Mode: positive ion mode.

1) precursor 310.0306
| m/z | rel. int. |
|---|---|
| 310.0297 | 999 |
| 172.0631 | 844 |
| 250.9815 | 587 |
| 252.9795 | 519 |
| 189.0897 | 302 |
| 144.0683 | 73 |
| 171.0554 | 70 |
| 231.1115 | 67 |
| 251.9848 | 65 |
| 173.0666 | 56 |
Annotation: Likely formula C11H12BrN5O ([M+H]+, ion C11H13BrN5O+). Class: Carboxylic acids and derivatives. Confidence 0.98. RT 155 s.
Assigned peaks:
  m/z 171.0554 C10H7N2O+
  m/z 172.0631 C10H8N2O+•
  m/z 189.0897 C10H11N3O+•
  m/z 250.9815 C10H8BrN2O+ (loss of CH5N3)
  m/z 310.0297 C11H13BrN5O+ precursor
Structure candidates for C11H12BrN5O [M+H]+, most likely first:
  Monobromoisophakellin, NC1=NC23CCCN2C(=O)c2[nH]cc(Br)c2C3N1, p=0.18
  monobromophakellin, NC1=NC23CCCN2C(=O)c2cc(Br)cn2C3N1, p=0.09
  NC1=NC2n3c(Br)ccc3C(=O)N3CCCC23N1, p=0.07
  NC1=NC2c3cc(Br)[nH]c3C(=O)N3CCCC23N1 (in silico), p=0.03
  other, p=0.63

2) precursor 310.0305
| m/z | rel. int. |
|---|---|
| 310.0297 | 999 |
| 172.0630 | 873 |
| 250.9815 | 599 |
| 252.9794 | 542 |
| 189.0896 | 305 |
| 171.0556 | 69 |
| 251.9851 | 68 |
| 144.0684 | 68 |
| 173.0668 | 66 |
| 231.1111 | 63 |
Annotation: Likely formula C11H12BrN5O ([M+H]+, ion C11H13BrN5O+). Confidence 0.98. RT 190 s.
Assigned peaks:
  m/z 171.0556 C10H7N2O+
  m/z 172.0630 C10H8N2O+•
  m/z 189.0896 C10H11N3O+•
  m/z 250.9815 C10H8BrN2O+ (loss of CH5N3)
  m/z 310.0297 C11H13BrN5O+ precursor
Structure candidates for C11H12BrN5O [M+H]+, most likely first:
  Monobromoisophakellin, NC1=NC23CCCN2C(=O)c2[nH]cc(Br)c2C3N1, p=0.11
  monobromophakellin, NC1=NC23CCCN2C(=O)c2cc(Br)cn2C3N1, p=0.09
  NC1=NC2n3c(Br)ccc3C(=O)N3CCCC23N1, p=0.07
  NC1=NC2c3cc(Br)[nH]c3C(=O)N3CCCC23N1 (in silico), p=0.03
  other, p=0.70

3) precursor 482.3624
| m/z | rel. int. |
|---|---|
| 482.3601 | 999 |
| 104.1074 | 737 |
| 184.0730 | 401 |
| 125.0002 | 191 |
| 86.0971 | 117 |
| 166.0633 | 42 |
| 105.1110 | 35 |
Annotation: Lipid LPC O-16:0 (C24H52NO6P, [M+H]+); chains and positions are not fixed. Confidence 0.91. RT 609 s.
Assigned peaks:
  m/z 86.0971 C5H12N+
  m/z 104.1074 C5H14NO+
  m/z 125.0002 C2H6O4P+
  m/z 166.0633 C5H13NO3P+
  m/z 184.0730 C5H15NO4P+
  m/z 482.3601 C24H53NO6P+ precursor

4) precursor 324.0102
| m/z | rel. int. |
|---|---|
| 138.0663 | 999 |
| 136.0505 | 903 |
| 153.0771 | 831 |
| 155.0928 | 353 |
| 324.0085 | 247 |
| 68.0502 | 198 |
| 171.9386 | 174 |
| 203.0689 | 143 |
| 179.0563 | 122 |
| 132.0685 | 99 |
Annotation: The ion is C11H11BrN5O2+. Confidence 0.97. RT 288 s.
Assigned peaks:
  m/z 68.0502 C4H6N+
  m/z 136.0505 C6H6N3O+
  m/z 138.0663 C6H8N3O+
  m/z 153.0771 C6H9N4O+
  m/z 171.9386 C5H3BrNO+
  m/z 179.0563 C7H7N4O2+
  m/z 203.0689 C10H9N3O2+•
  m/z 324.0085 C11H11BrN5O2+ precursor

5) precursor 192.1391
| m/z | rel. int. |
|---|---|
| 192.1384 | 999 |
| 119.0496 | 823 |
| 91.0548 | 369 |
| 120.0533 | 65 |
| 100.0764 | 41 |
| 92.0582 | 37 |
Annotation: The ion is C12H18NO+. Class: Benzene and substituted derivatives. Confidence 1.00. RT 422 s.
Assigned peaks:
  m/z 91.0548 C7H7+
  m/z 100.0764 C5H10NO+ (loss of C7H8)
  m/z 119.0496 C8H7O+ (loss of C4H11N)
  m/z 192.1384 C12H18NO+ precursor

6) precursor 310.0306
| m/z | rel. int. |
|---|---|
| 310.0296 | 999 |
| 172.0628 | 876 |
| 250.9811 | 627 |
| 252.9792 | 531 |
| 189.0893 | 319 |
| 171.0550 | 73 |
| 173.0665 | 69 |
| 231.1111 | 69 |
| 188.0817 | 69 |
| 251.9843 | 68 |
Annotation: Likely formula C11H12BrN5O ([M+H]+, ion C11H13BrN5O+). Class: Carboxylic acids and derivatives. Confidence 0.98. RT 157 s.
Assigned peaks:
  m/z 171.0550 C10H7N2O+
  m/z 172.0628 C8H6N5+
  m/z 188.0817 C10H10N3O+
  m/z 189.0893 C10H11N3O+•
  m/z 250.9811 C10H8BrN2O+ (loss of CH5N3)
  m/z 310.0296 C11H13BrN5O+ precursor
Structure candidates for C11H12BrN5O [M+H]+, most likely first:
  Monobromoisophakellin, NC1=NC23CCCN2C(=O)c2[nH]cc(Br)c2C3N1, p=0.18
  monobromophakellin, NC1=NC23CCCN2C(=O)c2cc(Br)cn2C3N1, p=0.09
  NC1=NC2n3c(Br)ccc3C(=O)N3CCCC23N1, p=0.07
  NC1=NC2c3cc(Br)[nH]c3C(=O)N3CCCC23N1 (in silico), p=0.03
  other, p=0.63

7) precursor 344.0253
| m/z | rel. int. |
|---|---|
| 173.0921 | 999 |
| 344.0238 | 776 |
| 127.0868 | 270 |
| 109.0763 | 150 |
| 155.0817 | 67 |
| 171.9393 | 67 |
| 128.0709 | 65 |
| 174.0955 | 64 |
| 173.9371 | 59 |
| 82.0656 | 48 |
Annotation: Likely formula C12H14BrN3O4 ([M+H]+, ion C12H15BrN3O4+). Confidence 0.94. RT 302 s.
Assigned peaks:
  m/z 82.0656 C5H8N+
  m/z 109.0763 C6H9N2+
  m/z 127.0868 C6H11N2O+
  m/z 128.0709 C6H10NO2+
  m/z 155.0817 C7H11N2O2+
  m/z 171.9393 C5H3BrNO+
  m/z 173.0921 C7H13N2O3+
  m/z 344.0238 C12H15BrN3O4+ precursor
Structure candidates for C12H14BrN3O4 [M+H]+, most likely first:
  manzacidin A, CC1(COC(=O)c2cc(Br)c[nH]2)CC(C(=O)O)N=CN1, p=0.62
  CC1(COC(=O)c2ccc(Br)[nH]2)CC(C(=O)O)N=CN1, p=0.04
  other, p=0.34

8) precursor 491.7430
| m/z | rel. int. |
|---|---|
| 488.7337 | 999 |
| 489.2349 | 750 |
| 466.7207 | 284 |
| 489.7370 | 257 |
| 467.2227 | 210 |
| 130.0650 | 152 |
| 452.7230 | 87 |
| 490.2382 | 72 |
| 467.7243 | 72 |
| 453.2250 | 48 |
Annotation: Unknown. RT 516 s.

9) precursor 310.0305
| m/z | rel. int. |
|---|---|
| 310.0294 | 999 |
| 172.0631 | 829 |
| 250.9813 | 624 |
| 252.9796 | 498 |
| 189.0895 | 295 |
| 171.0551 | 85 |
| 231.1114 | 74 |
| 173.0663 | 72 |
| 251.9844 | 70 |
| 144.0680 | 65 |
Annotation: Likely formula C11H12BrN5O ([M+H]+, ion C11H13BrN5O+). Class: Carboxylic acids and derivatives. Confidence 0.98. RT 192 s.
Assigned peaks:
  m/z 171.0551 C10H7N2O+
  m/z 172.0631 C10H8N2O+•
  m/z 189.0895 C10H11N3O+•
  m/z 250.9813 C10H8BrN2O+ (loss of CH5N3)
  m/z 310.0294 C11H13BrN5O+ precursor
Structure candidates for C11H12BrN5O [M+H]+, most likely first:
  Monobromoisophakellin, NC1=NC23CCCN2C(=O)c2[nH]cc(Br)c2C3N1, p=0.11
  monobromophakellin, NC1=NC23CCCN2C(=O)c2cc(Br)cn2C3N1, p=0.09
  NC1=NC2n3c(Br)ccc3C(=O)N3CCCC23N1, p=0.07
  NC1=NC2c3cc(Br)[nH]c3C(=O)N3CCCC23N1 (in silico), p=0.03
  other, p=0.70

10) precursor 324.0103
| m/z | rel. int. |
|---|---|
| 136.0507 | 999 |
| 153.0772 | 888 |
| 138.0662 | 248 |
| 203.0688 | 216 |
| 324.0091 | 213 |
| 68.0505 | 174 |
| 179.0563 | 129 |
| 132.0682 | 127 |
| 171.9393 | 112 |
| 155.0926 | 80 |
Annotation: The ion is C11H11BrN5O2+. Confidence 1.00. RT 290 s.
Assigned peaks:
  m/z 68.0505 C4H6N+
  m/z 132.0682 C8H8N2+•
  m/z 136.0507 C6H6N3O+
  m/z 138.0662 C6H8N3O+
  m/z 153.0772 C6H9N4O+
  m/z 171.9393 C5H3BrNO+
  m/z 179.0563 C7H7N4O2+
  m/z 203.0688 C10H9N3O2+•
  m/z 324.0091 C11H11BrN5O2+ precursor

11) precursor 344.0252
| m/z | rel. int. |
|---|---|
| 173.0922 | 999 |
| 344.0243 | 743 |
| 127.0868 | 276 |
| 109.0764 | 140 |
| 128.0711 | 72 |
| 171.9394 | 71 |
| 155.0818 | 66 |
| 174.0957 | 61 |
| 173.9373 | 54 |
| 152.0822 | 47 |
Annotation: Likely formula C12H14BrN3O4 ([M+H]+, ion C12H15BrN3O4+). Confidence 0.94. RT 304 s.
Assigned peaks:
  m/z 109.0764 C6H9N2+
  m/z 127.0868 C6H11N2O+
  m/z 128.0711 C6H10NO2+
  m/z 152.0822 C7H10N3O+
  m/z 155.0818 C7H11N2O2+
  m/z 171.9394 C5H3BrNO+
  m/z 173.0922 C7H13N2O3+
  m/z 344.0243 C12H15BrN3O4+ precursor
Structure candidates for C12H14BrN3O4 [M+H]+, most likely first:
  manzacidin A, CC1(COC(=O)c2cc(Br)c[nH]2)CC(C(=O)O)N=CN1, p=0.62
  CC1(COC(=O)c2ccc(Br)[nH]2)CC(C(=O)O)N=CN1, p=0.04
  other, p=0.34

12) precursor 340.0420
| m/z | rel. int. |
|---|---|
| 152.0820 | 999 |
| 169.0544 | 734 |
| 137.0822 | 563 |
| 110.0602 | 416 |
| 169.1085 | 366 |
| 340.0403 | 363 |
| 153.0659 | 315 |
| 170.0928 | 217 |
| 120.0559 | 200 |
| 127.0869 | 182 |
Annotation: Likely formula C12H14BrN5O2 ([M+H]+, ion C12H15BrN5O2+). Confidence 0.94. RT 313 s.
Assigned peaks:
  m/z 110.0602 C6H8NO+
  m/z 120.0559 C6H6N3+
  m/z 127.0869 C6H11N2O+
  m/z 137.0822 C6H9N4+
  m/z 152.0820 C7H10N3O+
  m/z 153.0659 C7H9N2O2+
  m/z 169.1085 C7H13N4O+
  m/z 170.0928 C7H12N3O2+
  m/z 340.0403 C12H15BrN5O2+ precursor

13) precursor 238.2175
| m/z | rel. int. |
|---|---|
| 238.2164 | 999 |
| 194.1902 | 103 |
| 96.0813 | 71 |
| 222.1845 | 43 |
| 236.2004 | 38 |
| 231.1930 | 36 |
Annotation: The ion is C15H28NO+. Confidence 0.97. RT 387 s.
Assigned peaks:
  m/z 96.0813 C6H10N+
  m/z 194.1902 C13H24N+ (loss of C2H4O)
  m/z 222.1845 C14H24NO+ (loss of CH4)
  m/z 238.2164 C15H28NO+ precursor

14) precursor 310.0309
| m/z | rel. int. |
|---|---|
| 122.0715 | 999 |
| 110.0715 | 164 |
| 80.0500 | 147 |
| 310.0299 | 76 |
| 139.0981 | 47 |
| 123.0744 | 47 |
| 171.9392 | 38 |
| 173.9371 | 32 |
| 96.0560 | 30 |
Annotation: [M+H]+ of N-[3-(2-amino-1H-imidazol-5-yl)prop-2-enyl]-4-bromo-1H-pyrrole-2-carboxamide (C11H12BrN5O); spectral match. Nc1nc(C=CCNC(=O)c2cc(Br)c[nH]2)c[nH]1. RT 293 s.
Assigned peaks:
  m/z 80.0500 C5H6N+
  m/z 96.0560 C4H6N3+
  m/z 110.0715 C5H8N3+ (piece *C=Cc1c[nH]c(N)n1)
  m/z 122.0715 C6H8N3+ (piece *CC=Cc1c[nH]c(N)n1)
  m/z 139.0981 C6H11N4+ (piece *NCC=Cc1c[nH]c(N)n1)
  m/z 171.9392 C5H3BrNO+ (piece *C(=O)c1cc(Br)c[nH]1)
  m/z 310.0299 C11H13BrN5O+ precursor

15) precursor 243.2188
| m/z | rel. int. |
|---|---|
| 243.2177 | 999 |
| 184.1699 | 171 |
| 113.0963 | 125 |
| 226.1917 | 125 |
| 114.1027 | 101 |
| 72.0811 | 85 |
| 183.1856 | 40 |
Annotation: Likely formula C12H26N4O ([M+H]+, ion C12H27N4O+). Confidence 0.97. RT 323 s.
Assigned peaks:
  m/z 72.0811 C4H10N+
  m/z 113.0963 C7H13O+
  m/z 114.1027 C5H12N3+
  m/z 183.1856 C11H23N2+ (loss of CH4N2O)
  m/z 184.1699 C11H22NO+ (loss of CH5N3)
  m/z 226.1917 C12H24N3O+ (loss of NH3)
  m/z 243.2177 C12H27N4O+ precursor

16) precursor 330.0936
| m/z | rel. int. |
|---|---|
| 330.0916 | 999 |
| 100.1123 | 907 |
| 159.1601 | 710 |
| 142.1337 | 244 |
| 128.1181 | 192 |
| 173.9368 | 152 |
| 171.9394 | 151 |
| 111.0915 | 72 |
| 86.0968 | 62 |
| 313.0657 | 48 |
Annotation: Likely formula C12H20BrN5O ([M+H]+, ion C12H21BrN5O+). Class: Carboxylic acids and derivatives. Confidence 0.93. RT 345 s.
Assigned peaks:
  m/z 86.0968 C5H12N+
  m/z 100.1123 C6H14N+
  m/z 111.0915 C6H11N2+
  m/z 128.1181 C6H14N3+
  m/z 142.1337 C7H16N3+
  m/z 159.1601 C7H19N4+
  m/z 171.9394 C5H3BrNO+
  m/z 313.0657 C12H18BrN4O+ (loss of NH3)
  m/z 330.0916 C12H21BrN5O+ precursor
Structure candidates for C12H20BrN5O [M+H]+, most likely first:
  CN(CCCCCNC(=N)N)C(=O)c1cc(Br)c[nH]1 (in silico), p=0.07
  CN(CCCCCNC(=O)c1cc(Br)c[nH]1)C(=N)N (in silico), p=0.06
  other, p=0.87

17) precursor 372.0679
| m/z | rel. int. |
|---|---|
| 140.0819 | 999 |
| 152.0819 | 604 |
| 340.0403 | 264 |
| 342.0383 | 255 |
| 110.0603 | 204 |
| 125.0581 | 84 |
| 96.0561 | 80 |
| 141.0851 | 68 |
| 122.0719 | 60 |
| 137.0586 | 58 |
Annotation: Likely formula C13H18BrN5O3 ([M+H]+, ion C13H19BrN5O3+). Confidence 0.91. RT 289 s.
Assigned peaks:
  m/z 96.0561 C4H6N3+
  m/z 110.0603 C6H8NO+
  m/z 122.0719 C6H8N3+
  m/z 140.0819 C6H10N3O+
  m/z 152.0819 C7H10N3O+
  m/z 340.0403 C12H15BrN5O2+ (loss of CH4O)

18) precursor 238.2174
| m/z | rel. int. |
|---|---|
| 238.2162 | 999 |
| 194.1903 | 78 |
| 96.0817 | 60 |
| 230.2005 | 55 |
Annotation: The ion is C15H28NO+. Confidence 0.91. RT 389 s.
Assigned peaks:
  m/z 96.0817 C6H10N+
  m/z 194.1903 C13H24N+ (loss of C2H4O)
  m/z 238.2162 C15H28NO+ precursor

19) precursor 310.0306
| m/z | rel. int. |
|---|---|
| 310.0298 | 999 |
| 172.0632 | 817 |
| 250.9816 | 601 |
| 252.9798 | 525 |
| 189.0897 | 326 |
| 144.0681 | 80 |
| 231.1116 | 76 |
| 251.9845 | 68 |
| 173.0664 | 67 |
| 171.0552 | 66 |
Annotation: Likely formula C11H12BrN5O ([M+H]+, ion C11H13BrN5O+). Confidence 0.98. RT 188 s.
Assigned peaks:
  m/z 171.0552 C10H7N2O+
  m/z 172.0632 C10H8N2O+•
  m/z 189.0897 C10H11N3O+•
  m/z 250.9816 C10H8BrN2O+ (loss of CH5N3)
  m/z 310.0298 C11H13BrN5O+ precursor
Structure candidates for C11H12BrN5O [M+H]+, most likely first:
  Monobromoisophakellin, NC1=NC23CCCN2C(=O)c2[nH]cc(Br)c2C3N1, p=0.11
  monobromophakellin, NC1=NC23CCCN2C(=O)c2cc(Br)cn2C3N1, p=0.09
  NC1=NC2n3c(Br)ccc3C(=O)N3CCCC23N1, p=0.07
  NC1=NC2c3cc(Br)[nH]c3C(=O)N3CCCC23N1 (in silico), p=0.03
  other, p=0.70

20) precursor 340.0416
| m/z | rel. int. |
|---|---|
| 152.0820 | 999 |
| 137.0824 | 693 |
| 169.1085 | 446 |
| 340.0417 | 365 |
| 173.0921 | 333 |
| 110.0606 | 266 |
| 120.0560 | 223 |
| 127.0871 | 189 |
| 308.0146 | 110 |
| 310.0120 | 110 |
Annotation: Likely formula C12H14BrN5O2 ([M+H]+, ion C12H15BrN5O2+). Confidence 0.97. RT 306 s.
Assigned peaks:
  m/z 110.0606 C6H8NO+
  m/z 120.0560 C6H6N3+
  m/z 127.0871 C6H11N2O+
  m/z 137.0824 C6H9N4+
  m/z 152.0820 C7H10N3O+
  m/z 169.1085 C7H13N4O+
  m/z 308.0146 C11H11BrN5O+ (loss of CH4O)
  m/z 340.0417 C12H15BrN5O2+ precursor

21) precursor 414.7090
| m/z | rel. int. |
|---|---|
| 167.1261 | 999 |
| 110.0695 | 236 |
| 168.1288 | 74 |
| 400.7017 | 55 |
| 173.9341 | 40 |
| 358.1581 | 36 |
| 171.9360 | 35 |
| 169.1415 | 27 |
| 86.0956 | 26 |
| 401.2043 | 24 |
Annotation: No annotation. RT 365 s.

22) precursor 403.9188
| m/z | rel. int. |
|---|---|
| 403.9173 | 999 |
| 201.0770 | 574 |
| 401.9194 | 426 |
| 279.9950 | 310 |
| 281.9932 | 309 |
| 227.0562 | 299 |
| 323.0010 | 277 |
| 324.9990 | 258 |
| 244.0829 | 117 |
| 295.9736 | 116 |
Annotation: Unassigned. RT 300 s.

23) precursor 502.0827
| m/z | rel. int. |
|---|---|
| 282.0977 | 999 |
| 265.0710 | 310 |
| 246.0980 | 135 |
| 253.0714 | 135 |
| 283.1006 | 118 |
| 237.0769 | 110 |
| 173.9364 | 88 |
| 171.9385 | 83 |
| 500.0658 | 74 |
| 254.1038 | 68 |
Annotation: No confident match or formula. RT 352 s.

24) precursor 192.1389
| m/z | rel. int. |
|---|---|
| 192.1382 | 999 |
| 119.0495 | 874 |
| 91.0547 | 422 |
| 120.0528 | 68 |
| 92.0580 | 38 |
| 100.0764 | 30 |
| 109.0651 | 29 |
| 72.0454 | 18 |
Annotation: The ion is C12H18NO+. Confidence 1.00. RT 425 s.
Assigned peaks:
  m/z 91.0547 C7H7+
  m/z 119.0495 C8H7O+ (loss of C4H11N)
  m/z 192.1382 C12H18NO+ precursor

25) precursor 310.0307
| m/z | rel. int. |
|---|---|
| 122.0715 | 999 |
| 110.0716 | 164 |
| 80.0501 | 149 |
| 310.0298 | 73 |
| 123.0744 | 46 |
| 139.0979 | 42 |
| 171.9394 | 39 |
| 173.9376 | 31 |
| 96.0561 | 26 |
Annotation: C11H12BrN5O, seen as [M+H]+. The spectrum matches N-[3-(2-amino-1H-imidazol-5-yl)prop-2-enyl]-4-bromo-1H-pyrrole-2-carboxamide, Nc1nc(C=CCNC(=O)c2cc(Br)c[nH]2)c[nH]1 (MSI level 2). RT 292 s.
Assigned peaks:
  m/z 80.0501 C5H6N+
  m/z 96.0561 C4H6N3+
  m/z 110.0716 C5H8N3+ (piece *C=Cc1c[nH]c(N)n1)
  m/z 122.0715 C6H8N3+ (piece *CC=Cc1c[nH]c(N)n1)
  m/z 139.0979 C6H11N4+ (piece *NCC=Cc1c[nH]c(N)n1)
  m/z 171.9394 C5H3BrNO+ (piece *C(=O)c1cc(Br)c[nH]1)
  m/z 310.0298 C11H13BrN5O+ precursor

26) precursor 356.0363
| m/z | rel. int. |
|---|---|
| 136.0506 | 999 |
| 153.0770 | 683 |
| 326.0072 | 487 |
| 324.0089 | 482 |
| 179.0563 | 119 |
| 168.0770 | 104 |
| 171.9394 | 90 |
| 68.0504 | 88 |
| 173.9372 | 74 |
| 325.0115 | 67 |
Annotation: Likely formula C12H14BrN5O3 ([M+H]+, ion C12H15BrN5O3+). Confidence 0.99. RT 289 s.
Assigned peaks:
  m/z 68.0504 C4H6N+
  m/z 136.0506 C6H6N3O+
  m/z 153.0770 C6H9N4O+
  m/z 168.0770 C7H10N3O2+
  m/z 171.9394 C5H3BrNO+
  m/z 179.0563 C7H7N4O2+
  m/z 324.0089 C11H11BrN5O2+ (loss of CH4O)
Structure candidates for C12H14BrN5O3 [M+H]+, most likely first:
  COC(C=C1NC(=N)NC1=O)CNC(=O)c1cc(Br)c[nH]1, p=0.23
  COC1(C=CCNC(=O)c2cc(Br)c[nH]2)NC(=N)NC1=O (in silico), p=0.09
  other, p=0.68

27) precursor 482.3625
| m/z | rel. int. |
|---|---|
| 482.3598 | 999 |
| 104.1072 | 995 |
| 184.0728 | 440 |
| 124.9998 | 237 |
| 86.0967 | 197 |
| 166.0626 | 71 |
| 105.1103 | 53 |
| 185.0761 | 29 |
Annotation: LPC O-16:0, C24H52NO6P, [M+H]+ (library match). RT 611 s.
Assigned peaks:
  m/z 86.0967 C5H12N+
  m/z 104.1072 C5H14NO+
  m/z 124.9998 C2H6O4P+
  m/z 166.0626 C5H13NO3P+
  m/z 184.0728 C5H15NO4P+
  m/z 482.3598 C24H53NO6P+ precursor

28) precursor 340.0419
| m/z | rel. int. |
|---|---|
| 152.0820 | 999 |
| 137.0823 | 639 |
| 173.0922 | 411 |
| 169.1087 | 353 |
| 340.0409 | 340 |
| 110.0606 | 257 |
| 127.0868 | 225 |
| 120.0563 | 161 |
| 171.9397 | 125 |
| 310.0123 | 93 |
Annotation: Likely formula C12H14BrN5O2 ([M+H]+, ion C12H15BrN5O2+). Confidence 0.96. RT 304 s.
Assigned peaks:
  m/z 110.0606 C6H8NO+
  m/z 120.0563 C6H6N3+
  m/z 127.0868 C6H11N2O+
  m/z 137.0823 C6H9N4+
  m/z 152.0820 C7H10N3O+
  m/z 169.1087 C7H13N4O+
  m/z 171.9397 C5H3BrNO+
  m/z 340.0409 C12H15BrN5O2+ precursor

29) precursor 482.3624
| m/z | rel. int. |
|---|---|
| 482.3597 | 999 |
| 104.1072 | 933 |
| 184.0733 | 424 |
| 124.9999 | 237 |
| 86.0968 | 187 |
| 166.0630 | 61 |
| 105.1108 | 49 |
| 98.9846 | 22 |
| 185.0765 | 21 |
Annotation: [M+H]+ of LPC O-16:0, C24H52NO6P; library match, given at the level the spectrum supports. The spectrum gives chain length, not branching or attachment site. RT 613 s.
Assigned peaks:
  m/z 86.0968 C5H12N+
  m/z 98.9846 H4O4P+
  m/z 104.1072 C5H14NO+
  m/z 124.9999 C2H6O4P+
  m/z 166.0630 C5H13NO3P+
  m/z 184.0733 C5H15NO4P+
  m/z 482.3597 C24H53NO6P+ precursor

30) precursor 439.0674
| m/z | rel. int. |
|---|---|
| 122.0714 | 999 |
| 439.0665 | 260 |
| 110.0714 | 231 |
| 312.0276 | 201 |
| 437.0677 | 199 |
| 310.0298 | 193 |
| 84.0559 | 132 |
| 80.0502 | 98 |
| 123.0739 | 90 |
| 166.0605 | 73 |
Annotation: Not annotated. RT 209 s.

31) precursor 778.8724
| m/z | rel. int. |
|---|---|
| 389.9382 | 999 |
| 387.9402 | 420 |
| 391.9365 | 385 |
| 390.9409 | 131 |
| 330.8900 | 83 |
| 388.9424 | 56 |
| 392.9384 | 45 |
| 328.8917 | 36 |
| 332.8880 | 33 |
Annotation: No annotation. RT 280 s.

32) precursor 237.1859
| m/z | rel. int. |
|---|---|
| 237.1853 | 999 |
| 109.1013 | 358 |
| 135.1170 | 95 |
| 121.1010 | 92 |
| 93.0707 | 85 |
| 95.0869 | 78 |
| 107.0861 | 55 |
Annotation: The ion is C15H25O2+. Confidence 1.00. RT 643 s.
Assigned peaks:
  m/z 93.0707 C7H9+
  m/z 107.0861 C8H11+
  m/z 109.1013 C8H13+
  m/z 121.1010 C9H13+
  m/z 135.1170 C10H15+
  m/z 237.1853 C15H25O2+ precursor

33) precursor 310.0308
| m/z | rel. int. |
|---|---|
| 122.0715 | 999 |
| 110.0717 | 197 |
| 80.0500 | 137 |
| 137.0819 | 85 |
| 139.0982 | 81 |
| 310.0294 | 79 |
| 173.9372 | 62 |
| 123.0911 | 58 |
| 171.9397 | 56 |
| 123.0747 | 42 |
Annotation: [M+H]+ of N-[3-(2-amino-1H-imidazol-5-yl)prop-2-enyl]-4-bromo-1H-pyrrole-2-carboxamide (C11H12BrN5O); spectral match. Nc1nc(C=CCNC(=O)c2cc(Br)c[nH]2)c[nH]1 A positional isomer or stereoisomer could give the same spectrum. RT 281 s.
Assigned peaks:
  m/z 80.0500 C5H6N+
  m/z 110.0717 C5H8N3+ (piece *C=Cc1c[nH]c(N)n1)
  m/z 122.0715 C6H8N3+ (piece *CC=Cc1c[nH]c(N)n1)
  m/z 137.0819 C6H9N4+ (piece *NCC=Cc1c[nH]c(N)n1)
  m/z 139.0982 C6H11N4+ (piece *NCC=Cc1c[nH]c(N)n1)
  m/z 171.9397 C5H3BrNO+ (piece *C(=O)c1cc(Br)c[nH]1)
  m/z 310.0294 C11H13BrN5O+ precursor

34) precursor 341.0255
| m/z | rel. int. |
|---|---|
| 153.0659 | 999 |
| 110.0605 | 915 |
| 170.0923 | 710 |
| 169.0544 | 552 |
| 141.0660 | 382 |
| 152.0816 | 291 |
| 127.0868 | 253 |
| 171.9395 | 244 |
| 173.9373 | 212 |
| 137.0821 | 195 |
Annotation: Likely formula C12H13BrN4O3 ([M+H]+, ion C12H14BrN4O3+). Confidence 0.97. RT 316 s.
Assigned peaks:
  m/z 110.0605 C6H8NO+
  m/z 127.0868 C6H11N2O+
  m/z 137.0821 C6H9N4+
  m/z 141.0660 C6H9N2O2+
  m/z 152.0816 C7H10N3O+
  m/z 153.0659 C7H9N2O2+
  m/z 170.0923 C7H12N3O2+
  m/z 171.9395 C5H3BrNO+

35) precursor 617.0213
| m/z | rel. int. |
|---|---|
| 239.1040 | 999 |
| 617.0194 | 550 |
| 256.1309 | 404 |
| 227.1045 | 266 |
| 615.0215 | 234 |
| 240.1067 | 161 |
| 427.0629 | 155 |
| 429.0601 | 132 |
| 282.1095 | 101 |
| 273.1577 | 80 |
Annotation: Unknown. RT 381 s.

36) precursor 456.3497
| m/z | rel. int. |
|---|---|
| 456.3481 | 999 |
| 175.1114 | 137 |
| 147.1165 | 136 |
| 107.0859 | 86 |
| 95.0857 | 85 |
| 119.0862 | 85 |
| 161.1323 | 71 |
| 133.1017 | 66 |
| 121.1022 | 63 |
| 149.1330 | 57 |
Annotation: The ion is C29H46NO3+. Confidence 0.99. RT 561 s.
Assigned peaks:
  m/z 95.0857 C7H11+
  m/z 107.0859 C8H11+
  m/z 119.0862 C9H11+
  m/z 121.1022 C9H13+
  m/z 133.1017 C10H13+
  m/z 147.1165 C11H15+
  m/z 149.1330 C11H17+
  m/z 161.1323 C12H17+
  m/z 175.1114 C12H15O+
  m/z 456.3481 C29H46NO3+ precursor

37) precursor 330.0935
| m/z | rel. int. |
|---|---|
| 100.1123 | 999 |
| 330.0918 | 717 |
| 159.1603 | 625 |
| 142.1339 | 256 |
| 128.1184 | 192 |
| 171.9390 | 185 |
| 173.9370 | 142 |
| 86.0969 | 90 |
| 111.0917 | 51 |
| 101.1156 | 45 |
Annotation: Likely formula C12H20BrN5O ([M+H]+, ion C12H21BrN5O+). Confidence 0.93. RT 343 s.
Assigned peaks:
  m/z 86.0969 C5H12N+
  m/z 100.1123 C6H14N+
  m/z 111.0917 C6H11N2+
  m/z 128.1184 C6H14N3+
  m/z 142.1339 C7H16N3+
  m/z 159.1603 C7H19N4+
  m/z 171.9390 C5H3BrNO+
  m/z 330.0918 C12H21BrN5O+ precursor
Structure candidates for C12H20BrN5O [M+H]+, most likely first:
  CN(CCCCCNC(=N)N)C(=O)c1cc(Br)c[nH]1 (in silico), p=0.07
  CN(CCCCCNC(=O)c1cc(Br)c[nH]1)C(=N)N (in silico), p=0.06
  other, p=0.87

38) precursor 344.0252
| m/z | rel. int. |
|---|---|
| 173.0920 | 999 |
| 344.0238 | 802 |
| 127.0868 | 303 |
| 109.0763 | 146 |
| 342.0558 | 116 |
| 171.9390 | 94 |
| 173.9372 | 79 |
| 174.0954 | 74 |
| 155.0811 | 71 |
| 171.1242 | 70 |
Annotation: Likely formula C12H14BrN3O4 ([M+H]+, ion C12H15BrN3O4+). Confidence 0.93. RT 299 s.
Assigned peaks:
  m/z 109.0763 C6H9N2+
  m/z 127.0868 C6H11N2O+
  m/z 155.0811 C7H11N2O2+
  m/z 171.9390 C5H3BrNO+
  m/z 173.0920 C7H13N2O3+
  m/z 344.0238 C12H15BrN3O4+ precursor
Structure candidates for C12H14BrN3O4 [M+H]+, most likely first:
  manzacidin A, CC1(COC(=O)c2cc(Br)c[nH]2)CC(C(=O)O)N=CN1, p=0.62
  CC1(COC(=O)c2ccc(Br)[nH]2)CC(C(=O)O)N=CN1, p=0.04
  other, p=0.34

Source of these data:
Species: Axinella (sponge)
Study design: Marine sponges of many genera from several tropical locations were profiled by LC-MS/MS to study bromotyrosine alkaloids and their link to the microbiome. The design is observational, comparing sponge genera, with technical replicate injections per specimen.
This injection: setting: Solomon Islands; material: frozen sponge tissue; extract: dichloromethane-methanol (1:1); method: C18 reversed phase, positive ESI, Bruker ImpactII Qq-TOF
Study: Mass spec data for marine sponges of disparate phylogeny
